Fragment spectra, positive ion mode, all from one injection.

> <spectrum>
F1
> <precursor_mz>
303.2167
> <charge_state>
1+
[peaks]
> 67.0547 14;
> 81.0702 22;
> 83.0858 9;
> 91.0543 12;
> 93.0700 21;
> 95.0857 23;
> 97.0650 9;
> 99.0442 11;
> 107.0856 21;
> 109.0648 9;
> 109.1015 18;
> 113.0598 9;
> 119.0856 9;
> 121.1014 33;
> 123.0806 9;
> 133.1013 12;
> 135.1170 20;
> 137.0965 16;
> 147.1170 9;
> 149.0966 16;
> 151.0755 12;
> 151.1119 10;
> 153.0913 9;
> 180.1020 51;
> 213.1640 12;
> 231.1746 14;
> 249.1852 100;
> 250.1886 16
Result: Ion C16H31O5+, likely [M+H]+ of C16H30O5; structure open. Eluted at 227 s.
Peaks:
  m/z 249.1852 C16H25O2+ loss of 3 H2O
  m/z 231.1746 C16H23O+ loss of H8O4
  m/z 213.1640 C16H21+ loss of H10O5
  m/z 153.0913 C9H13O2+ loss of C7H18O3
  m/z 151.1119 C10H15O+ loss of C6H16O4
  m/z 151.0755 C9H11O2+ loss of C7H20O3
  m/z 149.0966 C10H13O+ loss of C6H18O4
  m/z 147.1170 C11H15+ loss of C5H16O5
  m/z 137.0965 C9H13O+ loss of C7H18O4
  m/z 135.1170 C10H15+ loss of C6H16O5
  m/z 133.1013 C10H13+ loss of C6H18O5
  m/z 123.0806 C8H11O+ loss of C8H20O4
  m/z 121.1014 C9H13+ loss of C7H18O5
  m/z 119.0856 C9H11+ loss of C7H20O5
  m/z 113.0598 C6H9O2+ loss of C10H22O3
  m/z 109.1015 C8H13+ loss of C8H18O5
  m/z 109.0648 C7H9O+ loss of C9H22O4
  m/z 107.0856 C8H11+ loss of C8H20O5
  m/z 99.0442 C5H7O2+
  m/z 97.0650 C6H9O+
  m/z 95.0857 C7H11+
  m/z 93.0700 C7H9+
  m/z 91.0543 C7H7+
  m/z 83.0858 C6H11+
  m/z 81.0702 C6H9+
  m/z 67.0547 C5H7+

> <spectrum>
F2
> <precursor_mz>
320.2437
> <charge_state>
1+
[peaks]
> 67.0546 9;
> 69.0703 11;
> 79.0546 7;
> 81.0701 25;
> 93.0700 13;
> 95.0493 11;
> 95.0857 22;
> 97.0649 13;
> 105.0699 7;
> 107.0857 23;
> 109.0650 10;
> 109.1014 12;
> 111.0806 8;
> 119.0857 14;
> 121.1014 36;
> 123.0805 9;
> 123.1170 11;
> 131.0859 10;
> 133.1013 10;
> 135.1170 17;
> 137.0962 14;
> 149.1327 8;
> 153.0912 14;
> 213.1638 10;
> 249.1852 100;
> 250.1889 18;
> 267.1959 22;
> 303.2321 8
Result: Ion C16H34NO5+, likely [M+NH4]+ of C16H30O5; structure open. Eluted at 227 s.
Peaks:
  m/z 267.1959 C16H27O3+ loss of 2 H2O + NH3
  m/z 249.1852 C16H25O2+ loss of H9NO3
  m/z 153.0912 C9H13O2+ loss of C7H21NO3
  m/z 149.1327 C11H17+ loss of C5H17NO5
  m/z 137.0962 C9H13O+ loss of C7H21NO4
  m/z 135.1170 C10H15+ loss of C6H19NO5
  m/z 133.1013 C10H13+ loss of C6H21NO5
  m/z 131.0859 C10H11+ loss of C6H23NO5
  m/z 123.1170 C9H15+ loss of C7H19NO5
  m/z 123.0805 C8H11O+ loss of C8H23NO4
  m/z 121.1014 C9H13+ loss of C7H21NO5
  m/z 119.0857 C9H11+
  m/z 111.0806 C7H11O+
  m/z 109.1014 C8H13+
  m/z 109.0650 C7H9O+
  m/z 107.0857 C8H11+
  m/z 105.0699 C8H9+
  m/z 97.0649 C6H9O+
  m/z 95.0857 C7H11+
  m/z 95.0493 C6H7O+
  m/z 93.0700 C7H9+
  m/z 81.0701 C6H9+
  m/z 79.0546 C6H7+
  m/z 69.0703 C5H9+
  m/z 67.0546 C5H7+

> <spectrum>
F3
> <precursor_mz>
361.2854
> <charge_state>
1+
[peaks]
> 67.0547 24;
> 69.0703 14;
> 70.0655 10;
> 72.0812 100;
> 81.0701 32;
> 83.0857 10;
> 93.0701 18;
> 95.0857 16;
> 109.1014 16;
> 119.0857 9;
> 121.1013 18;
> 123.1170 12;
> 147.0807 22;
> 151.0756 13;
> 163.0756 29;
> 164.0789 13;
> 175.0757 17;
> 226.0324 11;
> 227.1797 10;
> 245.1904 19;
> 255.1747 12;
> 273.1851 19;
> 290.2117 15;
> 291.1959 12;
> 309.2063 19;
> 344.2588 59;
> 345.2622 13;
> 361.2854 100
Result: Composition C22H37N2O2+; not identified further. Eluted at 228 s.
Peaks:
  m/z 361.2854 C22H37N2O2+ precursor
  m/z 344.2588 C22H34NO2+ loss of NH3
  m/z 290.2117 C18H28NO2+ loss of C4H9N
  m/z 273.1851 C18H25O2+ loss of C4H12N2
  m/z 245.1904 C17H25O+ loss of C5H12N2O
  m/z 227.1797 C17H23+ loss of C5H14N2O2
  m/z 175.0757 C11H11O2+ loss of C11H26N2
  m/z 163.0756 C10H11O2+ loss of C12H26N2
  m/z 151.0756 C9H11O2+
  m/z 147.0807 C10H11O+
  m/z 123.1170 C9H15+
  m/z 121.1013 C9H13+
  m/z 119.0857 C9H11+
  m/z 109.1014 C8H13+
  m/z 95.0857 C7H11+
  m/z 93.0701 C7H9+
  m/z 83.0857 C6H11+
  m/z 81.0701 C6H9+
  m/z 72.0812 C4H10N+
  m/z 70.0655 C4H8N+
  m/z 69.0703 C5H9+
  m/z 67.0547 C5H7+

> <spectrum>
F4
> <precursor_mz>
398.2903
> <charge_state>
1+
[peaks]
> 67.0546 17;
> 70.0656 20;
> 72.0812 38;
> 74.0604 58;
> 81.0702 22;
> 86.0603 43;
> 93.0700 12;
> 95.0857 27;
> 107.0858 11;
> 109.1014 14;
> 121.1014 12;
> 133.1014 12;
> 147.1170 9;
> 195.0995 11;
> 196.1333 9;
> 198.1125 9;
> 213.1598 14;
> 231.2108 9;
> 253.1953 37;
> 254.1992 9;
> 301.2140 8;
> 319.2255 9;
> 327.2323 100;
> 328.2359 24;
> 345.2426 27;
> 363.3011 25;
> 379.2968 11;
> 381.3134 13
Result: Composition C22H40NO5+; not identified further. Likely class: Steroids and steroid derivatives. Eluted at 228 s.
Peaks:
  m/z 345.2426 C22H33O3+ loss of 2 H2O + NH3
  m/z 327.2323 C22H31O2+ loss of H9NO3
  m/z 253.1953 C19H25+ loss of C3H15NO5
  m/z 231.2108 C17H27+ loss of C5H13NO5
  m/z 198.1125 C10H16NO3+
  m/z 196.1333 C11H18NO2+
  m/z 147.1170 C11H15+
  m/z 133.1014 C10H13+
  m/z 121.1014 C9H13+
  m/z 109.1014 C8H13+
  m/z 107.0858 C8H11+
  m/z 95.0857 C7H11+
  m/z 93.0700 C7H9+
  m/z 81.0702 C6H9+
  m/z 67.0546 C5H7+

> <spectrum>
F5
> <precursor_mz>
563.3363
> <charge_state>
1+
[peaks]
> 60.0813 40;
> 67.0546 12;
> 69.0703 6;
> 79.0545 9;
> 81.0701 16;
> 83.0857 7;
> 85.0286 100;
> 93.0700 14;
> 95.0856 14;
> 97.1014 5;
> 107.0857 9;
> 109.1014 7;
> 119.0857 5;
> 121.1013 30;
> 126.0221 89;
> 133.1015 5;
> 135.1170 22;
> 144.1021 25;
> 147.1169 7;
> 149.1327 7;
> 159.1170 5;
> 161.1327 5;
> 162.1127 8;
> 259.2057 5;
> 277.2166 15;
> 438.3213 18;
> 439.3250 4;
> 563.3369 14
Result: Ion C27H51N2O8S+, likely [M+H]+ of C27H50N2O8S; structure open. Eluted at 229 s.
Peaks:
  m/z 563.3369 C27H51N2O8S+ precursor
  m/z 438.3213 C25H44NO5+ loss of C2H7NO3S
  m/z 277.2166 C18H29O2+
  m/z 259.2057 C18H27O+
  m/z 162.1127 C7H16NO3+
  m/z 161.1327 C12H17+
  m/z 159.1170 C12H15+
  m/z 149.1327 C11H17+
  m/z 147.1169 C11H15+
  m/z 144.1021 C7H14NO2+
  m/z 135.1170 C10H15+
  m/z 133.1015 C10H13+
  m/z 126.0221 C2H8NO3S+
  m/z 121.1013 C9H13+
  m/z 119.0857 C9H11+
  m/z 109.1014 C8H13+
  m/z 107.0857 C8H11+
  m/z 97.1014 C7H13+
  m/z 95.0856 C7H11+
  m/z 93.0700 C7H9+
  m/z 85.0286 C4H5O2+
  m/z 83.0857 C6H11+
  m/z 81.0701 C6H9+
  m/z 79.0545 C6H7+
  m/z 69.0703 C5H9+
  m/z 67.0546 C5H7+
  m/z 60.0813 C3H10N+
Structure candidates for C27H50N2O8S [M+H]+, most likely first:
  19% C[N+](C)(C)CC(CC(=O)[O-])OC(=O)CCCCCCCC=CCCCCCCCC(=O)NCCS(=O)(=O)O (in silico)
  81% something else

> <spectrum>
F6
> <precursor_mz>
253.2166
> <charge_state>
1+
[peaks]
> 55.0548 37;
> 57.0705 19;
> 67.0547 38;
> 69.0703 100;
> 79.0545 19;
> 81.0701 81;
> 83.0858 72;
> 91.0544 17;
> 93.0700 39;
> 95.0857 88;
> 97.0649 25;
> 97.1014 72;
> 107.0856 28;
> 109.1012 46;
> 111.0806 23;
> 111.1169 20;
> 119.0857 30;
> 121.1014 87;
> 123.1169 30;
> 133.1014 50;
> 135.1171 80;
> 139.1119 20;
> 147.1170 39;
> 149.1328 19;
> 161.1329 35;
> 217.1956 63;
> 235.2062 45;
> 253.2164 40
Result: Composition C16H29O2+; not identified further. Likely class: Fatty Acyls. Eluted at 230 s.
Peaks:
  m/z 253.2164 C16H29O2+ precursor
  m/z 235.2062 C16H27O+ loss of H2O
  m/z 217.1956 C16H25+ loss of 2 H2O
  m/z 149.1328 C11H17+ loss of C5H12O2
  m/z 139.1119 C9H15O+ loss of C7H14O
  m/z 135.1171 C10H15+ loss of C6H14O2
  m/z 133.1014 C10H13+ loss of C6H16O2
  m/z 123.1169 C9H15+ loss of C7H14O2
  m/z 121.1014 C9H13+ loss of C7H16O2
  m/z 119.0857 C9H11+ loss of C7H18O2
  m/z 111.1169 C8H15+ loss of C8H14O2
  m/z 111.0806 C7H11O+ loss of C9H18O
  m/z 109.1012 C8H13+ loss of C8H16O2
  m/z 107.0856 C8H11+ loss of C8H18O2
  m/z 97.1014 C7H13+ loss of C9H16O2
  m/z 97.0649 C6H9O+ loss of C10H20O
  m/z 95.0857 C7H11+ loss of C9H18O2
  m/z 93.0700 C7H9+ loss of C9H20O2
  m/z 91.0544 C7H7+ loss of C9H22O2
  m/z 83.0858 C6H11+ loss of C10H18O2
  m/z 81.0701 C6H9+ loss of C10H20O2
  m/z 79.0545 C6H7+ loss of C10H22O2
  m/z 69.0703 C5H9+ loss of C11H20O2
  m/z 67.0547 C5H7+ loss of C11H22O2
  m/z 57.0705 C4H9+ loss of C12H20O2
  m/z 55.0548 C4H7+ loss of C12H22O2

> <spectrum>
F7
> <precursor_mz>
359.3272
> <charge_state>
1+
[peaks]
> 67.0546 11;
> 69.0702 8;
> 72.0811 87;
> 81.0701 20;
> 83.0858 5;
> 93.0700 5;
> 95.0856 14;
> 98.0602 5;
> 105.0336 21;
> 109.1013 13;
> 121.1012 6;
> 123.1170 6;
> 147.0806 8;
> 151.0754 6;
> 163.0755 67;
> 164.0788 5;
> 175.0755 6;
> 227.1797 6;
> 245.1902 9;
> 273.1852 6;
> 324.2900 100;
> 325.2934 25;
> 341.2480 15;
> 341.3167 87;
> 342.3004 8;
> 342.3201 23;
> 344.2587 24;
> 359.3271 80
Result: Ion C20H43N2O3+, likely [M+H]+ of C20H42N2O3; structure open. Eluted at 230 s.
Peaks:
  m/z 359.3271 C20H43N2O3+ precursor
  m/z 342.3004 C20H40NO3+ loss of NH3
  m/z 341.3167 C20H41N2O2+ loss of H2O
  m/z 324.2900 C20H38NO2+ loss of H2O + NH3
  m/z 151.0754 C9H11O2+
  m/z 147.0806 C10H11O+
  m/z 123.1170 C9H15+
  m/z 121.1012 C9H13+
  m/z 109.1013 C8H13+
  m/z 105.0336 C7H5O+
  m/z 98.0602 C5H8NO+
  m/z 95.0856 C7H11+
  m/z 93.0700 C7H9+
  m/z 83.0858 C6H11+
  m/z 81.0701 C6H9+
  m/z 72.0811 C4H10N+
  m/z 69.0702 C5H9+
  m/z 67.0546 C5H7+
Structure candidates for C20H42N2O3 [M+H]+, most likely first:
  6% NCCCCNC(=O)CCCCCCCCC(O)CCCCCCO (in silico)
  5% NCCCCNC(=O)CCCCCCCC(O)CCCCCCCO (in silico)
  89% something else

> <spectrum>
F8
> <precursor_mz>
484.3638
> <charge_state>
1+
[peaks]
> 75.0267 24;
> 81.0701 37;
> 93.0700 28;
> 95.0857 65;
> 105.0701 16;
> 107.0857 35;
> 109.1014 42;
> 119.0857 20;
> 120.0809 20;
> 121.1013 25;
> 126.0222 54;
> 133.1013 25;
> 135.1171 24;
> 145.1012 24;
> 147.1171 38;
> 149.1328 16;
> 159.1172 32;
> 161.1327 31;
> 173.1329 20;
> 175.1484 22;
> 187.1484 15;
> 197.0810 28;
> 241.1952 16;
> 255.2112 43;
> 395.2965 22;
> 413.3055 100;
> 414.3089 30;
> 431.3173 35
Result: Ion C27H50NO6+, likely [M+NH4]+ of C27H46O6; structure open. Eluted at 232 s.
Peaks:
  m/z 431.3173 C27H43O4+ loss of 2 H2O + NH3
  m/z 413.3055 C27H41O3+ loss of H9NO3
  m/z 255.2112 C19H27+
  m/z 241.1952 C18H25+
  m/z 197.0810 C10H13O4+
  m/z 187.1484 C14H19+
  m/z 175.1484 C13H19+
  m/z 173.1329 C13H17+
  m/z 161.1327 C12H17+
  m/z 159.1172 C12H15+
  m/z 149.1328 C11H17+
  m/z 147.1171 C11H15+
  m/z 145.1012 C11H13+
  m/z 135.1171 C10H15+
  m/z 133.1013 C10H13+
  m/z 121.1013 C9H13+
  m/z 119.0857 C9H11+
  m/z 109.1014 C8H13+
  m/z 107.0857 C8H11+
  m/z 105.0701 C8H9+
  m/z 95.0857 C7H11+
  m/z 93.0700 C7H9+
  m/z 81.0701 C6H9+
Structure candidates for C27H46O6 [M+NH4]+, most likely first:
  19% CC(CCC(O)C(C)C1C(O)CC2C3C(O)CC4CC(O)CCC4(C)C3CCC21C)C(=O)O
  7% CC(CCC(O)C(C)C(=O)O)C1C(O)CC2C3C(O)CC4CC(O)CCC4(C)C3CCC21C
  74% something else

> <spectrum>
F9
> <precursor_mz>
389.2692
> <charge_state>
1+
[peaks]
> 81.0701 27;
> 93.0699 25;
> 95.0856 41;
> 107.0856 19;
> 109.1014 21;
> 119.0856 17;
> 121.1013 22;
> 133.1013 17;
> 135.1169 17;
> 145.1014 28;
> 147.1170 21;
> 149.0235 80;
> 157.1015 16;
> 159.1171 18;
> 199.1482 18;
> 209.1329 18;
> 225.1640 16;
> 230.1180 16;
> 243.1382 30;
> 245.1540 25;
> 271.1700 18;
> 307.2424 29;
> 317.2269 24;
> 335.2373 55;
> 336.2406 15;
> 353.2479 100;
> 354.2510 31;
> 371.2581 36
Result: Composition C24H37O4+; not identified further. Eluted at 232 s.
Peaks:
  m/z 371.2581 C24H35O3+ loss of H2O
  m/z 353.2479 C24H33O2+ loss of 2 H2O
  m/z 335.2373 C24H31O+ loss of 3 H2O
  m/z 317.2269 C24H29+ loss of H8O4
  m/z 307.2424 C23H31+ loss of CH6O4
  m/z 271.1700 C18H23O2+ loss of C6H14O2
  m/z 245.1540 C16H21O2+ loss of C8H16O2
  m/z 243.1382 C16H19O2+ loss of C8H18O2
  m/z 225.1640 C17H21+ loss of C7H16O4
  m/z 209.1329 C16H17+ loss of C8H20O4
  m/z 199.1482 C15H19+ loss of C9H18O4
  m/z 159.1171 C12H15+
  m/z 157.1015 C12H13+
  m/z 149.0235 C8H5O3+
  m/z 147.1170 C11H15+
  m/z 145.1014 C11H13+
  m/z 135.1169 C10H15+
  m/z 133.1013 C10H13+
  m/z 121.1013 C9H13+
  m/z 119.0856 C9H11+
  m/z 109.1014 C8H13+
  m/z 107.0856 C8H11+
  m/z 95.0856 C7H11+
  m/z 93.0699 C7H9+
  m/z 81.0701 C6H9+

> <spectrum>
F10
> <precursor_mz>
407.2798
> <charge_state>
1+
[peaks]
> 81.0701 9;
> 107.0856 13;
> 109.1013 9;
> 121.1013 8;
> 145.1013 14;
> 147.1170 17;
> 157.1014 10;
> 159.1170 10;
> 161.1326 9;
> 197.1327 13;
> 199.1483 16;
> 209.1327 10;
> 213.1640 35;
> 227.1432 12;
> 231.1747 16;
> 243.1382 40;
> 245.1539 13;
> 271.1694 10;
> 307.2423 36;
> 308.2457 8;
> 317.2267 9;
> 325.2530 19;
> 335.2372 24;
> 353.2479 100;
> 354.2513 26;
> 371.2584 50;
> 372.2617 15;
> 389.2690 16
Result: Level 2: 3-alpha-7-beta-12-keto | C24H38O5 | [M+H]+ | CC(CCC(=O)O)C1CCC2C3C(O)CC4CC(O)CCC4(C)C3CC(=O)C12C. Eluted at 233 s.
Peaks:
  m/z 389.2690 C24H37O4+ loss of H2O
  m/z 371.2584 C24H35O3+ loss of 2 H2O
  m/z 353.2479 C24H33O2+ loss of 3 H2O
  m/z 335.2372 C24H31O+ loss of H8O4
  m/z 325.2530 C23H33O+ loss of CH6O4
  m/z 317.2267 C24H29+ loss of H10O5
  m/z 307.2423 C23H31+ loss of CH8O5
  m/z 245.1539 C16H21O2+ loss of C8H18O3
  m/z 231.1747 C16H23O+ loss of C8H16O4
  m/z 213.1640 C16H21+ loss of C8H18O5
  m/z 209.1327 C16H17+ loss of C8H22O5
  m/z 199.1483 C15H19+
  m/z 197.1327 C15H17+
  m/z 161.1326 C12H17+
  m/z 159.1170 C12H15+
  m/z 157.1014 C12H13+
  m/z 147.1170 C11H15+
  m/z 145.1013 C11H13+
  m/z 121.1013 C9H13+
  m/z 109.1013 C8H13+
  m/z 107.0856 C8H11+
  m/z 81.0701 C6H9+

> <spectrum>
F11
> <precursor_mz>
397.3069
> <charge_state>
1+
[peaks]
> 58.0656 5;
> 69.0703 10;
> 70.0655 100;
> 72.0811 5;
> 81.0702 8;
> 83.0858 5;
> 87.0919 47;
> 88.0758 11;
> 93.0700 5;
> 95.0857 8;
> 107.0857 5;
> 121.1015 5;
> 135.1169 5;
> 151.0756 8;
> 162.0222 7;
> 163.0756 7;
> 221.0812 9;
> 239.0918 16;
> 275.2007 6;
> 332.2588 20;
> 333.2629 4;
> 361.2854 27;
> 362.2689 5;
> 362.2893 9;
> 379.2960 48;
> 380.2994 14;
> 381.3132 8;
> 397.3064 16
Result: Tentative composition C22H41N2O4+. Eluted at 235 s.
Peaks:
  m/z 397.3064 C22H41N2O4+ precursor
  m/z 379.2960 C22H39N2O3+ loss of H2O
  m/z 362.2689 C22H36NO3+ loss of H2O + NH3
  m/z 361.2854 C22H37N2O2+ loss of 2 H2O
  m/z 332.2588 C21H34NO2+ loss of CH7NO2
  m/z 163.0756 C10H11O2+
  m/z 151.0756 C9H11O2+
  m/z 135.1169 C10H15+
  m/z 121.1015 C9H13+
  m/z 107.0857 C8H11+
  m/z 95.0857 C7H11+
  m/z 93.0700 C7H9+
  m/z 88.0758 C4H10NO+
  m/z 87.0919 C4H11N2+
  m/z 83.0858 C6H11+
  m/z 81.0702 C6H9+
  m/z 72.0811 C4H10N+
  m/z 70.0655 C4H8N+
  m/z 69.0703 C5H9+
  m/z 58.0656 C3H8N+

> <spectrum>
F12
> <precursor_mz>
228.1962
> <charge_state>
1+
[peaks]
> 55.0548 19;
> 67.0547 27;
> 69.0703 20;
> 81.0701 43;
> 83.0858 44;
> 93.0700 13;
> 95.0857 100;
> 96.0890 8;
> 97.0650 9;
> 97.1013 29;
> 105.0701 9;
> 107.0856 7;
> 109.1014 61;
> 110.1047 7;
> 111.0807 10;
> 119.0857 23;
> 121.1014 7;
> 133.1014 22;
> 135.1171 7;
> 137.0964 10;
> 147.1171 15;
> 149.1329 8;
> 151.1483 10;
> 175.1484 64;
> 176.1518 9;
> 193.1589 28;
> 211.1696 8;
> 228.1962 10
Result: Composition C13H26NO2+; not identified further. Eluted at 238 s.
Peaks:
  m/z 228.1962 C13H26NO2+ precursor
  m/z 211.1696 C13H23O2+ loss of NH3
  m/z 193.1589 C13H21O+ loss of H2O + NH3
  m/z 175.1484 C13H19+ loss of 2 H2O + NH3
  m/z 151.1483 C11H19+ loss of C2H7NO2
  m/z 149.1329 C11H17+ loss of C2H9NO2
  m/z 147.1171 C11H15+ loss of C2H11NO2
  m/z 135.1171 C10H15+ loss of C3H11NO2
  m/z 133.1014 C10H13+ loss of C3H13NO2
  m/z 121.1014 C9H13+ loss of C4H13NO2
  m/z 119.0857 C9H11+ loss of C4H15NO2
  m/z 111.0807 C7H11O+ loss of C6H15NO
  m/z 109.1014 C8H13+ loss of C5H13NO2
  m/z 107.0856 C8H11+ loss of C5H15NO2
  m/z 105.0701 C8H9+ loss of C5H17NO2
  m/z 97.1013 C7H13+ loss of C6H13NO2
  m/z 97.0650 C6H9O+ loss of C7H17NO
  m/z 95.0857 C7H11+ loss of C6H15NO2
  m/z 93.0700 C7H9+ loss of C6H17NO2
  m/z 83.0858 C6H11+ loss of C7H15NO2
  m/z 81.0701 C6H9+ loss of C7H17NO2
  m/z 69.0703 C5H9+ loss of C8H17NO2
  m/z 67.0547 C5H7+ loss of C8H19NO2
  m/z 55.0548 C4H7+ loss of C9H19NO2

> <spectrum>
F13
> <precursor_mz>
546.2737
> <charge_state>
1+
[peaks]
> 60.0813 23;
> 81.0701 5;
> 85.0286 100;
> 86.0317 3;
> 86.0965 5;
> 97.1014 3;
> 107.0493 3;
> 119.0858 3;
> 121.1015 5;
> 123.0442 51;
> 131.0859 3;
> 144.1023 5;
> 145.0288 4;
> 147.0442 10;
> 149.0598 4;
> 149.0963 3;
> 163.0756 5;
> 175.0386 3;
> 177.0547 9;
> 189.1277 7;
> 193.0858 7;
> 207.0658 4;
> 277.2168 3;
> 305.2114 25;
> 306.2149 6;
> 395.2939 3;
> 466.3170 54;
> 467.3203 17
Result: Ion C26H44NO9S+, likely [M+H]+ of C26H43NO9S; structure open. Eluted at 238 s.
Peaks:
  m/z 466.3170 C26H44NO6+ loss of SO3
  m/z 305.2114 C19H29O3+
  m/z 193.0858 C11H13O3+
  m/z 189.1277 C13H17O+
  m/z 177.0547 C10H9O3+
  m/z 163.0756 C10H11O2+
  m/z 147.0442 C9H7O2+
  m/z 144.1023 C7H14NO2+
  m/z 123.0442 C7H7O2+
  m/z 121.1015 C9H13+
  m/z 86.0965 C5H12N+
  m/z 85.0286 C4H5O2+
  m/z 81.0701 C6H9+
  m/z 60.0813 C3H10N+
Structure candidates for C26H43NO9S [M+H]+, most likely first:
  22% C[N+](C)(C)CC(CC(=O)[O-])OC(=O)CCCCCCCCCCCCc1cc(O)cc(OS(=O)(=O)O)c1 (in silico)
  78% something else

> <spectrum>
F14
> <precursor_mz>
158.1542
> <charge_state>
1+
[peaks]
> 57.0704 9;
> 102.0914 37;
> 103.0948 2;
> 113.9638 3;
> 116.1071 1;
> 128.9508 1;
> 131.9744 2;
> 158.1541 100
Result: Ion C9H20NO+, likely [M+H]+ of C9H19NO; structure open. Eluted at 238 s.
Peaks:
  m/z 158.1541 C9H20NO+ precursor
  m/z 102.0914 C5H12NO+ loss of C4H8
  m/z 57.0704 C4H9+ loss of C5H11NO

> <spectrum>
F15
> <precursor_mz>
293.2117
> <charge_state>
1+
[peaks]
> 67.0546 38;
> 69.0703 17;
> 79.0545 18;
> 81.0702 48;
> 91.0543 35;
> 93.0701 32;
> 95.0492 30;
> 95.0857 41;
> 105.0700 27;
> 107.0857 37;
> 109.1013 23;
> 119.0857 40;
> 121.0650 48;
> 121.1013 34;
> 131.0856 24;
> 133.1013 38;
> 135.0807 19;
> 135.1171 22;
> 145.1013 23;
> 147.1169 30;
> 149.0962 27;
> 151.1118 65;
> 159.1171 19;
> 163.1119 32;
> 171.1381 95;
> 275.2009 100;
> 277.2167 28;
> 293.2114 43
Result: Composition C18H29O3+; not identified further. Eluted at 240 s.
Peaks:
  m/z 293.2114 C18H29O3+ precursor
  m/z 275.2009 C18H27O2+ loss of H2O
  m/z 171.1381 C10H19O2+ loss of C8H10O
  m/z 163.1119 C11H15O+ loss of C7H14O2
  m/z 159.1171 C12H15+ loss of C6H14O3
  m/z 151.1118 C10H15O+ loss of C8H14O2
  m/z 149.0962 C10H13O+ loss of C8H16O2
  m/z 147.1169 C11H15+ loss of C7H14O3
  m/z 145.1013 C11H13+ loss of C7H16O3
  m/z 135.1171 C10H15+ loss of C8H14O3
  m/z 135.0807 C9H11O+ loss of C9H18O2
  m/z 133.1013 C10H13+ loss of C8H16O3
  m/z 131.0856 C10H11+ loss of C8H18O3
  m/z 121.1013 C9H13+ loss of C9H16O3
  m/z 121.0650 C8H9O+ loss of C10H20O2
  m/z 119.0857 C9H11+ loss of C9H18O3
  m/z 109.1013 C8H13+ loss of C10H16O3
  m/z 107.0857 C8H11+ loss of C10H18O3
  m/z 105.0700 C8H9+ loss of C10H20O3
  m/z 95.0857 C7H11+ loss of C11H18O3
  m/z 95.0492 C6H7O+ loss of C12H22O2
  m/z 93.0701 C7H9+
  m/z 91.0543 C7H7+
  m/z 81.0702 C6H9+
  m/z 79.0545 C6H7+
  m/z 69.0703 C5H9+
  m/z 67.0546 C5H7+

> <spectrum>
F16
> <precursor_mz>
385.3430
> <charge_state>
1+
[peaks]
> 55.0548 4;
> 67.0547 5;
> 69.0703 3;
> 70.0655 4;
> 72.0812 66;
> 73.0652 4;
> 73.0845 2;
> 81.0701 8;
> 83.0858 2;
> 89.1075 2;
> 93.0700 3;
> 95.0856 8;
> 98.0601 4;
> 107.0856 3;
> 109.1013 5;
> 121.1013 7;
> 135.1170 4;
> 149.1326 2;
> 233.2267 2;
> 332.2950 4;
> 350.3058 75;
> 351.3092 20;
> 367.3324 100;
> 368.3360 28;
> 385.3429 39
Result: Ion C22H45N2O3+, likely [M+H]+ of C22H44N2O3; structure open. Eluted at 241 s.
Peaks:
  m/z 385.3429 C22H45N2O3+ precursor
  m/z 367.3324 C22H43N2O2+ loss of H2O
  m/z 350.3058 C22H40NO2+ loss of H2O + NH3
  m/z 135.1170 C10H15+
  m/z 121.1013 C9H13+
  m/z 109.1013 C8H13+
  m/z 95.0856 C7H11+
  m/z 81.0701 C6H9+
  m/z 73.0652 C4H9O+
  m/z 72.0812 C4H10N+
  m/z 70.0655 C4H8N+
  m/z 67.0547 C5H7+

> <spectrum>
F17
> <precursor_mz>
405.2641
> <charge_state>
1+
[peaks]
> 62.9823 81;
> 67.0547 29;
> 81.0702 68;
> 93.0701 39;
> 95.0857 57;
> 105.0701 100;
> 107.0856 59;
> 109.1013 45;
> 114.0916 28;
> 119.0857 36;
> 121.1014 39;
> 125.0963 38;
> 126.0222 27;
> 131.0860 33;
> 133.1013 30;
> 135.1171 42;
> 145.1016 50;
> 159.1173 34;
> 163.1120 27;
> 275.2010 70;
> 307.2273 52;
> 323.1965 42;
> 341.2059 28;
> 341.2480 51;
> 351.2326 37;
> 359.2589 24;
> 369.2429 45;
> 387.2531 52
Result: Composition C24H37O5+; not identified further. Eluted at 242 s.
Peaks:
  m/z 387.2531 C24H35O4+ loss of H2O
  m/z 369.2429 C24H33O3+ loss of 2 H2O
  m/z 359.2589 C23H35O3+ loss of CH2O2
  m/z 351.2326 C24H31O2+ loss of 3 H2O
  m/z 341.2480 C23H33O2+ loss of CH2O2 + H2O
  m/z 307.2273 C19H31O3+ loss of C5H6O2
  m/z 275.2010 C18H27O2+ loss of C6H10O3
  m/z 163.1120 C11H15O+
  m/z 159.1173 C12H15+
  m/z 145.1016 C11H13+
  m/z 135.1171 C10H15+
  m/z 133.1013 C10H13+
  m/z 131.0860 C10H11+
  m/z 125.0963 C8H13O+
  m/z 121.1014 C9H13+
  m/z 119.0857 C9H11+
  m/z 109.1013 C8H13+
  m/z 107.0856 C8H11+
  m/z 105.0701 C8H9+
  m/z 95.0857 C7H11+
  m/z 93.0701 C7H9+
  m/z 81.0702 C6H9+
  m/z 67.0547 C5H7+

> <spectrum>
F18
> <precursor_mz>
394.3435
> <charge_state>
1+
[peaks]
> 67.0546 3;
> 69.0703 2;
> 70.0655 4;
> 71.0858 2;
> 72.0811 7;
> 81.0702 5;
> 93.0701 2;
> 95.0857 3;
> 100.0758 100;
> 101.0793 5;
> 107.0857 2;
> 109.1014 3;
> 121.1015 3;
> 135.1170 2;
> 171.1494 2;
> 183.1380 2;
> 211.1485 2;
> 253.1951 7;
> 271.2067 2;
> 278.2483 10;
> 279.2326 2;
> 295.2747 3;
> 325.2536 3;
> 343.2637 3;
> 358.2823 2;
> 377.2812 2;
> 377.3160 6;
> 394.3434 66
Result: Tentative composition C23H44N3O2+. Eluted at 242 s.
Peaks:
  m/z 394.3434 C23H44N3O2+ precursor
  m/z 377.3160 C23H41N2O2+ loss of NH3
  m/z 278.2483 C18H32NO+ loss of C5H12N2O
  m/z 100.0758 C5H10NO+
  m/z 81.0702 C6H9+
  m/z 72.0811 C4H10N+
Structure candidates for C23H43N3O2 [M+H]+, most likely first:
  12% CCCCCC=CCC=CCCCC(=O)NCCCCNCCCNC(C)=O (in silico)
  88% something else

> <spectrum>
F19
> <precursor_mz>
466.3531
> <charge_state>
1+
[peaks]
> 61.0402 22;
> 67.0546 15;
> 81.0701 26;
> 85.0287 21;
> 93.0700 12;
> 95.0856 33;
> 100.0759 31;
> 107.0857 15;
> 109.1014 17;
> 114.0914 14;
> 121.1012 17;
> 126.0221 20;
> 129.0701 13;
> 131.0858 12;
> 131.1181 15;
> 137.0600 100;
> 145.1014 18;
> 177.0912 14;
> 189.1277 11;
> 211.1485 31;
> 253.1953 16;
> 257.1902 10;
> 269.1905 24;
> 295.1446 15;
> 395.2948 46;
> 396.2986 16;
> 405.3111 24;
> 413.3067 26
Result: Composition C27H48NO5+; not identified further. Eluted at 242 s.
Peaks:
  m/z 413.3067 C27H41O3+ loss of 2 H2O + NH3
  m/z 395.2948 C27H39O2+ loss of H9NO3
  m/z 253.1953 C19H25+
  m/z 211.1485 C16H19+
  m/z 189.1277 C13H17O+
  m/z 177.0912 C11H13O2+
  m/z 145.1014 C11H13+
  m/z 137.0600 C8H9O2+
  m/z 131.0858 C10H11+
  m/z 129.0701 C10H9+
  m/z 121.1012 C9H13+
  m/z 109.1014 C8H13+
  m/z 107.0857 C8H11+
  m/z 95.0856 C7H11+
  m/z 93.0700 C7H9+
  m/z 85.0287 C4H5O2+
  m/z 81.0701 C6H9+
  m/z 67.0546 C5H7+

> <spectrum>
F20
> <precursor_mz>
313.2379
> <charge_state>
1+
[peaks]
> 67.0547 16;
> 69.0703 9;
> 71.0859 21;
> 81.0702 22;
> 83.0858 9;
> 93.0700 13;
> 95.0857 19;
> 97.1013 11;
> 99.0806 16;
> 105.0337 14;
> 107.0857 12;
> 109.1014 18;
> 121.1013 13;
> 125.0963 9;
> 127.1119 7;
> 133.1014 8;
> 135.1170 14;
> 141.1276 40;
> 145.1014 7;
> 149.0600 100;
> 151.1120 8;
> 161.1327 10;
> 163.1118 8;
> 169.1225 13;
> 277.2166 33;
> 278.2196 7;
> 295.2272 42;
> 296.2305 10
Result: Ion C18H33O4+, likely [M+H]+ of C18H32O4; structure open. Eluted at 242 s.
Peaks:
  m/z 295.2272 C18H31O3+ loss of H2O
  m/z 277.2166 C18H29O2+ loss of 2 H2O
  m/z 169.1225 C10H17O2+ loss of C8H16O2
  m/z 163.1118 C11H15O+ loss of C7H18O3
  m/z 161.1327 C12H17+ loss of C6H16O4
  m/z 151.1120 C10H15O+ loss of C8H18O3
  m/z 149.0600 C9H9O2+ loss of C9H24O2
  m/z 145.1014 C11H13+ loss of C7H20O4
  m/z 141.1276 C9H17O+ loss of C9H16O3
  m/z 135.1170 C10H15+ loss of C8H18O4
  m/z 133.1014 C10H13+ loss of C8H20O4
  m/z 127.1119 C8H15O+ loss of C10H18O3
  m/z 125.0963 C8H13O+ loss of C10H20O3
  m/z 121.1013 C9H13+ loss of C9H20O4
  m/z 109.1014 C8H13+
  m/z 107.0857 C8H11+
  m/z 105.0337 C7H5O+
  m/z 99.0806 C6H11O+
  m/z 97.1013 C7H13+
  m/z 95.0857 C7H11+
  m/z 93.0700 C7H9+
  m/z 83.0858 C6H11+
  m/z 81.0702 C6H9+
  m/z 71.0859 C5H11+
  m/z 69.0703 C5H9+
  m/z 67.0547 C5H7+

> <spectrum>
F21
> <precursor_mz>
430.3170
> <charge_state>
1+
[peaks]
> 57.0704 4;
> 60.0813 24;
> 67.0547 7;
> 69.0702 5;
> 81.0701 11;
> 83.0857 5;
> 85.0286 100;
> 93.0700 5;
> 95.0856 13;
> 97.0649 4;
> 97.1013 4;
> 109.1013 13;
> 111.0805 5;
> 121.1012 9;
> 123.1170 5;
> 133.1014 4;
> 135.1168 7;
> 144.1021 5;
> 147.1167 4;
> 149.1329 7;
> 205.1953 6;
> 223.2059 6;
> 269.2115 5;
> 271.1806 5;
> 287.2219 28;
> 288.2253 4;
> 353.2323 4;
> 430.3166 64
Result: [M+H]+ of CAR 16:1;O2, C23H43NO6 (rule-based lipid annotation). Only the carbons, unsaturation and extra oxygens of the chain are known. Eluted at 244 s.
Peaks:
  m/z 430.3166 C23H44NO6+ precursor
  m/z 287.2219 C16H31O4+ loss of C7H13NO2
  m/z 269.2115 C16H29O3+ loss of C7H15NO3
  m/z 223.2059 C15H27O+
  m/z 205.1953 C15H25+
  m/z 149.1329 C11H17+
  m/z 147.1167 C11H15+
  m/z 144.1021 C7H14NO2+
  m/z 135.1168 C10H15+
  m/z 123.1170 C9H15+
  m/z 121.1012 C9H13+
  m/z 111.0805 C7H11O+
  m/z 109.1013 C8H13+
  m/z 97.1013 C7H13+
  m/z 97.0649 C6H9O+
  m/z 95.0856 C7H11+
  m/z 93.0700 C7H9+
  m/z 85.0286 C4H5O2+
  m/z 83.0857 C6H11+
  m/z 81.0701 C6H9+
  m/z 69.0702 C5H9+
  m/z 67.0547 C5H7+
  m/z 60.0813 C3H10N+
  m/z 57.0704 C4H9+

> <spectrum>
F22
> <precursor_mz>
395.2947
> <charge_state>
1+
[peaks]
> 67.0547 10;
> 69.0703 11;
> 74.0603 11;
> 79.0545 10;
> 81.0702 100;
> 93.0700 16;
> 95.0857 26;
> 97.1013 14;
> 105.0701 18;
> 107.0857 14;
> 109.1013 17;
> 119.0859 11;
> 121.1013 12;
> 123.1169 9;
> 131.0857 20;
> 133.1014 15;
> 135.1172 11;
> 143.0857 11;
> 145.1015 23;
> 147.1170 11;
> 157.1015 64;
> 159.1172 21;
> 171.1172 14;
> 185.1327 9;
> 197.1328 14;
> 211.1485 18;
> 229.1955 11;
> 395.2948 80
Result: Composition C27H39O2+; not identified further. Possibly an in-source product of F19. Eluted at 245 s.
Peaks:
  m/z 395.2948 C27H39O2+ precursor
  m/z 229.1955 C17H25+ loss of C10H14O2
  m/z 211.1485 C16H19+ loss of C11H20O2
  m/z 197.1328 C15H17+ loss of C12H22O2
  m/z 185.1327 C14H17+
  m/z 171.1172 C13H15+
  m/z 159.1172 C12H15+
  m/z 157.1015 C12H13+
  m/z 147.1170 C11H15+
  m/z 145.1015 C11H13+
  m/z 143.0857 C11H11+
  m/z 135.1172 C10H15+
  m/z 133.1014 C10H13+
  m/z 131.0857 C10H11+
  m/z 123.1169 C9H15+
  m/z 121.1013 C9H13+
  m/z 119.0859 C9H11+
  m/z 109.1013 C8H13+
  m/z 107.0857 C8H11+
  m/z 105.0701 C8H9+
  m/z 97.1013 C7H13+
  m/z 95.0857 C7H11+
  m/z 93.0700 C7H9+
  m/z 81.0702 C6H9+
  m/z 79.0545 C6H7+
  m/z 69.0703 C5H9+
  m/z 67.0547 C5H7+

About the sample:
Species: Mus musculus
Instrument: Q Exactive
Material: feces
Method: C18 positive mode DDA Q Exactive
Title: Maternal Infant Mouse Antibiotics
Tags: antibiotics, milk
MassIVE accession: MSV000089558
